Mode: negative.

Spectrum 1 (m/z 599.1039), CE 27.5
61.988:6 65.003:4[C4HO-] 83.014:4[C4H3O2-] 107.014:11 109.030:5[C6H5O2-] 121.029:9[C7H5O2-] 125.024:14[C6H5O3-] 151.004:42 163.003:5 169.014:24[C7H5O5-] 178.999:20 245.045:4[C13H9O5-] 255.029:8 271.025:6 297.060:6 300.028:10[C15H8O7-•] 301.035:100[C15H9O7-] 302.039:5 447.092:5[C21H19O11- loss of C7H4O4] 599.104:56[C28H23O15- precursor]
Result: 2''-O-Galloylquercitrin, CC1OC(Oc2c(-c3ccc(O)c(O)c3)oc3cc(O)cc(O)c3c2=O)C(OC(=O)c2cc(O)c(O)c(O)c2)C(O)C1O or a close isomer (C28H24O15, [M-H]-). Class: Flavonoids.
Possible structures for C28H24O15 [M-H]- (probability): 3''-Galloylquercitrin, CC1OC(Oc2c(-c3ccc(O)c(O)c3)oc3cc(O)cc(O)c3c2=O)C(O)C(OC(=O)c2cc(O)c(O)c(O)c2)C1O, p=8%; 2''-O-Galloylquercitrin, CC1OC(Oc2c(-c3ccc(O)c(O)c3)oc3cc(O)cc(O)c3c2=O)C(OC(=O)c2cc(O)c(O)c(O)c2)C(O)C1O, p=6%; something else, p=86%

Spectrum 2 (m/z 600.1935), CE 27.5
59.014:3 61.988:4 65.003:9[C4HO-] 83.014:6[C4H3O2-] 107.014:17 109.030:6[C6H5O2-] 123.009:7 125.024:44[C6H5O3-] 137.024:19[C7H5O3-] 139.004:4 140.012:4 151.004:45 168.006:11[C7H4O5-•] 169.014:49[C7H5O5-] 178.999:27 211.025:46[C9H7O6-] 243.065:4 269.046:23[C15H9O5-] 271.046:87[C11H11O8-] 272.049:4 313.056:9[C13H13O9-] 316.022:4 317.030:100[C15H9O8-] 331.067:35[C13H15O10-] 449.114:13 475.089:5 537.198:29 538.198:4
Result: Formula C26H35NO15 ([M-H]-), rings plus double bonds: 10. No structure assigned.

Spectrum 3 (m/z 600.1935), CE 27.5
59.014:3 61.988:4 65.003:9[C4HO-] 83.014:6[C4H3O2-] 107.014:17 109.030:6[C6H5O2-] 123.009:7 125.024:44[C6H5O3-] 137.024:19[C7H5O3-] 139.004:4 140.012:4 151.004:45 168.006:11[C7H4O5-•] 169.014:49[C7H5O5-] 178.999:27 211.025:46[C9H7O6-] 243.065:4 269.046:23[C15H9O5-] 271.046:87[C11H11O8-] 272.049:4 313.056:9[C13H13O9-] 316.022:4 317.030:100[C15H9O8-] 331.067:35[C13H15O10-] 449.114:13 475.089:5 537.198:29 538.198:4
Result: C26H34NO15- fits the precursor and fragments; [M-H]- of C26H35NO15. Structure not assigned.

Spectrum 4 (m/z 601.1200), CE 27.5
57.034:5[C3H5O-] 83.014:5[C4H3O2-] 107.014:13 123.009:7 125.024:99[C6H5O3-] 137.024:4[C7H5O3-] 139.003:4 151.004:17 152.011:4 153.020:7[C7H5O4-] 165.019:5[C8H5O4-] 168.007:6 169.014:72[C7H5O5-] 178.999:8 211.024:14[C9H7O6-] 225.055:4 243.066:7[C14H11O4-] 259.061:21[C14H11O5-] 269.045:67[C15H9O5-] 271.046:17[C11H11O8-] 287.056:11[C15H11O6-] 288.088:22 313.056:32[C13H13O9-] 439.087:7[C19H19O12- loss of C9H6O3] 450.144:6 539.212:5 583.109:16[C28H23O14- loss of H2O] 601.119:100[C28H25O15- precursor]
Result: C28H25O15-; most likely C28H26O15 as [M-H]-. No structure assigned.

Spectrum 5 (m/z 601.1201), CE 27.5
59.014:4[C2H3O2-] 61.988:14 71.014:3[C3H3O2-] 85.029:2 88.988:2 93.034:3 95.014:3 96.960:4 101.024:2 107.014:10 111.009:2 113.024:3[C5H5O3-] 123.009:10 124.016:3 125.025:72[C6H5O3-] 135.045:23[C8H7O2-] 139.004:4 151.004:8 168.006:5 169.014:77[C7H5O5-] 313.057:17[C13H13O9-] 316.023:5 317.030:3[C15H9O8-] 449.113:12 465.068:3[C20H17O13- loss of C8H8O2] 538.201:5 539.213:3 601.120:100[C28H25O15- precursor]
Result: The ion is C28H25O15-.

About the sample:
Organism listed for the study: Calliandra haematocephala
Mass spectrometer: Q Exactive
Data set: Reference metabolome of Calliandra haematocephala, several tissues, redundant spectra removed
